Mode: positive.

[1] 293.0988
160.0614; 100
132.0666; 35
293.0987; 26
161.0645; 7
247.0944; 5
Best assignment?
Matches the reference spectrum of EDTA. Formula C10H16N2O8, ion [M+H]+, structure O=C(O)CN(CCN(CC(=O)O)CC(=O)O)CC(=O)O. Retention time: 18 s.
Peak formulas, by exact mass: 293.0987 C10H17N2O8+ (precursor); 247.0944 C9H15N2O6+; 160.0614 C6H10NO4+ from *CCN(CC(=O)O)CC(=O)O; 132.0666 C5H10NO3+

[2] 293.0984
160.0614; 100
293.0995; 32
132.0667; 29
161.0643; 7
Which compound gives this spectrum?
EDTA, C10H16N2O8, [M+H]+, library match (level 2). SMILES O=C(O)CN(CCN(CC(=O)O)CC(=O)O)CC(=O)O. Retention time: 18 s.
Peak formulas, by exact mass: 293.0995 C10H17N2O8+ (precursor); 160.0614 C6H10NO4+ from *CCN(CC(=O)O)CC(=O)O; 132.0667 C5H10NO3+

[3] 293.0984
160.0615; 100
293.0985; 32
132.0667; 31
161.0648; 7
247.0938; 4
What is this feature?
Level 2: EDTA | C10H16N2O8 | [M+H]+ | OC(=O)CN(CCN(CC(=O)O)CC(=O)O)CC(=O)O. Retention time: 19 s.
Peak formulas, by exact mass: 293.0985 C10H17N2O8+ (precursor); 247.0938 C9H15N2O6+; 160.0615 C6H10NO4+ from *CCN(CC(=O)O)CC(=O)O; 132.0667 C5H10NO3+

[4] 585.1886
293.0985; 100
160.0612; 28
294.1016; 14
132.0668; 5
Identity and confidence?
The ion is C20H33N4O16+. Confidence 0.98. Retention time: 21 s.
Peak formulas, by exact mass: 293.0985 C10H17N2O8+; 160.0612 C6H10NO4+; 132.0668 C5H10NO3+

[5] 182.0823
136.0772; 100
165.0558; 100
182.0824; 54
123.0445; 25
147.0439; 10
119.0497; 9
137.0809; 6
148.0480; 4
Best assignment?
C9H11NO3, seen as [M+H]+. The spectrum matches Tyrosine, NC(Cc1ccc(O)cc1)C(=O)O (MSI level 2). Retention time: 22 s.
Peak formulas, by exact mass: 182.0824 C9H12NO3+ (precursor); 165.0558 C9H9O3+; 147.0439 C9H7O2+; 136.0772 C8H10NO+; 123.0445 C7H7O2+; 119.0497 C8H7O+

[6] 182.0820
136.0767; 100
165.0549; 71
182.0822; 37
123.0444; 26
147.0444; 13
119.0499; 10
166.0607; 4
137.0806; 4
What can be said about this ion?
Level 2: Tyrosine | C9H11NO3 | [M+H]+ | NC(Cc1ccc(O)cc1)C(=O)O. Retention time: 23 s.
Peak formulas, by exact mass: 182.0822 C9H12NO3+ (precursor); 165.0549 C9H9O3+; 147.0444 C9H7O2+; 136.0767 C8H10NO+; 123.0444 C7H7O2+; 119.0499 C8H7O+

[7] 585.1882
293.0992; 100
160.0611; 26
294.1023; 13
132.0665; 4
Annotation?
The ion is C20H33N4O16+. Confidence 0.98. Retention time: 24 s.
Peak formulas, by exact mass: 293.0992 C10H17N2O8+; 160.0611 C6H10NO4+; 132.0665 C5H10NO3+

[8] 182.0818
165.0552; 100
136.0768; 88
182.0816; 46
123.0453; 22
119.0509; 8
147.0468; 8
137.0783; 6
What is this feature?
Tyrosine, C9H11NO3, [M+H]+, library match (level 2). SMILES NC(Cc1ccc(O)cc1)C(=O)O. Retention time: 24 s.
Peak formulas, by exact mass: 182.0816 C9H12NO3+ (precursor); 165.0552 C9H9O3+; 136.0768 C8H10NO+; 123.0453 C7H7O2+; 119.0509 C8H7O+

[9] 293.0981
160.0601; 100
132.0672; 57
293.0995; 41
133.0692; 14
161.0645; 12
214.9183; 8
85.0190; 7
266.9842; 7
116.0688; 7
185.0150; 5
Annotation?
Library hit: EDTA; C10H16N2O8; [M+H]+; C(CN(CC(=O)O)CC(=O)O)N(CC(=O)O)CC(=O)O. Retention time: 60 s.
Peak formulas, by exact mass: 293.0995 C10H17N2O8+ (precursor); 160.0601 C6H10NO4+ from *CCN(CC(=O)O)CC(=O)O; 132.0672 C5H10NO3+

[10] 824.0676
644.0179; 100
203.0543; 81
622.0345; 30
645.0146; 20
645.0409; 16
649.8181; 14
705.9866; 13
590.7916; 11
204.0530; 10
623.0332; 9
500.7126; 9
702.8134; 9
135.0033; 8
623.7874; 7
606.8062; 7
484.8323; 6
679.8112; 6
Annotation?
Unassigned. Retention time: 72 s.

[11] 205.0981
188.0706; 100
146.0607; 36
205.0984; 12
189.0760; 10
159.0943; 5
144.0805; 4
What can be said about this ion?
Level 2: Tryptophan | C11H12N2O2 | [M+H]+ | NC(Cc1c[nH]c2ccccc12)C(=O)O Could also be O=C(O)CNCc1c[nH]c2ccccc12. Retention time: 76 s.
Peak formulas, by exact mass: 205.0984 C11H13N2O2+ (precursor); 188.0706 C11H10NO2+; 146.0607 C9H8NO+; 144.0805 C10H10N+

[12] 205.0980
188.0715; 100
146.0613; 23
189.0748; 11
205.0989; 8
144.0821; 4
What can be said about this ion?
C11H12N2O2, seen as [M+H]+. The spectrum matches Tryptophan, NC(Cc1c[nH]c2ccccc12)C(=O)O (MSI level 2). The isomer O=C(O)CNCc1c[nH]c2ccccc12 fits about as well. Retention time: 78 s.
Peak formulas, by exact mass: 205.0989 C11H13N2O2+ (precursor); 188.0715 C11H10NO2+; 146.0613 C9H8NO+; 144.0821 C10H10N+

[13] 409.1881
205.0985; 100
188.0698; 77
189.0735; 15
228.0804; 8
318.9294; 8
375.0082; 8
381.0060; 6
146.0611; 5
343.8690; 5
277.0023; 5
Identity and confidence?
The ion is C22H25N4O4+. Confidence 0.99. Retention time: 81 s.
Peak formulas, by exact mass: 228.0804 C17H10N+; 205.0985 C11H13N2O2+; 188.0698 C9H8N4O+•; 146.0611 C9H8NO+

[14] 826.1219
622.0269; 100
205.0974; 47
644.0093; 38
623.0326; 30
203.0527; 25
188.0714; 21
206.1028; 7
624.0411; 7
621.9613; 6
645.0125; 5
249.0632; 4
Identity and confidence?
Unassigned. Retention time: 81 s.

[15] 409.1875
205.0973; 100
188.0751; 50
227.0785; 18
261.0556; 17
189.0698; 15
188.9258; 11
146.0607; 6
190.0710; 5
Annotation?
The ion is C22H25N4O4+. Likely class: Indoles and derivatives. Confidence 0.99. Retention time: 84 s.
Peak formulas, by exact mass: 261.0556 C17H9O3+; 227.0785 C8H11N4O4+; 205.0973 C11H13N2O2+; 189.0698 C15H9+; 146.0607 C9H8NO+

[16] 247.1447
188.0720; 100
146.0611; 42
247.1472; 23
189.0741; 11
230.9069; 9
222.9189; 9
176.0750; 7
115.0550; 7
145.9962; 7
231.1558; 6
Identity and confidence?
The ion is C14H19N2O2+. Confidence 1.00. Retention time: 118 s.
Peak formulas, by exact mass: 247.1472 C14H19N2O2+ (precursor); 188.0720 C11H10NO2+; 146.0611 C9H8NO+; 115.0550 C9H7+

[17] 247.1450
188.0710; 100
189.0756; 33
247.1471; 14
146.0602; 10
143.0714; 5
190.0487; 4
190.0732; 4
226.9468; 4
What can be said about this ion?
The ion is C14H19N2O2+. Likely class: Carboxylic acids and derivatives. Confidence 1.00. Retention time: 119 s.
Peak formulas, by exact mass: 247.1471 C14H19N2O2+ (precursor); 188.0710 C11H10NO2+; 146.0602 C9H8NO+

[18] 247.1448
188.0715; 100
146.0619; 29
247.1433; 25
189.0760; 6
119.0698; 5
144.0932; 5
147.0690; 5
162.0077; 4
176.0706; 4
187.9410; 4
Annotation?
The ion is C14H19N2O2+. Confidence 0.99. Retention time: 120 s.
Peak formulas, by exact mass: 247.1433 C14H19N2O2+ (precursor); 188.0715 C11H10NO2+; 176.0706 C10H10NO2+; 146.0619 C9H8NO+

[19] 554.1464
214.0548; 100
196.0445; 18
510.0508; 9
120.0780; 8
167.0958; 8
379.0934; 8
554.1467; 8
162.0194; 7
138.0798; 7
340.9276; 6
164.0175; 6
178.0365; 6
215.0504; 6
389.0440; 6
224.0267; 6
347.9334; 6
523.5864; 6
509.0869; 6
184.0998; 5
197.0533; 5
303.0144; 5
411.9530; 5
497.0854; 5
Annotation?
Unassigned. Retention time: 125 s.

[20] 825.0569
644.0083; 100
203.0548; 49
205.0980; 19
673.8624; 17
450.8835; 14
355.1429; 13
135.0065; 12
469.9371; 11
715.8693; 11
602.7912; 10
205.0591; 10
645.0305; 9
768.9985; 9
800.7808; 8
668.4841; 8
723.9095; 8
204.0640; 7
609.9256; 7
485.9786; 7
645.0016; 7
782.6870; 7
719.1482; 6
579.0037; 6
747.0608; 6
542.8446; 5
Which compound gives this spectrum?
No annotation. Retention time: 128 s.

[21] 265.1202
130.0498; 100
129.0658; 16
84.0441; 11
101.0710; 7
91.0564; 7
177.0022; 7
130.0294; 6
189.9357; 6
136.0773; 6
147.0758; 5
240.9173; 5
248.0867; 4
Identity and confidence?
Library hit: Phenylacetylglutamine; C13H16N2O4; [M+H]+; NC(=O)CCC(NC(=O)Cc1ccccc1)C(=O)O. Retention time: 132 s.
Peak formulas, by exact mass: 136.0773 C8H10NO+ from *NC(=O)Cc1ccccc1; 130.0498 C5H8NO3+ from *C(CCC(N)=O)C(=O)O; 129.0658 C5H9N2O2+; 101.0710 C4H9N2O+; 84.0441 C4H6NO+

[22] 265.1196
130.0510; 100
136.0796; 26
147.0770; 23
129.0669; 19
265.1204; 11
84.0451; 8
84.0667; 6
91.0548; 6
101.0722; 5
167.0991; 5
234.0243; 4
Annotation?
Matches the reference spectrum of Phenylacetylglutamine. Formula C13H16N2O4, ion [M+H]+, structure NC(=O)CCC(NC(=O)Cc1ccccc1)C(=O)O. Retention time: 134 s.
Peak formulas, by exact mass: 265.1204 C13H17N2O4+ (precursor); 147.0770 C5H11N2O3+ from *NC(CCC(N)=O)C(=O)O; 130.0510 C5H8NO3+ from *C(CCC(N)=O)C(=O)O; 129.0669 C5H9N2O2+; 101.0722 C4H9N2O+; 91.0548 C7H7+ benzyl/tropylium; 84.0451 C4H6NO+

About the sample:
Organism or sample type: Homo sapiens
Instrument: maXis
Project: DrugMetabolism
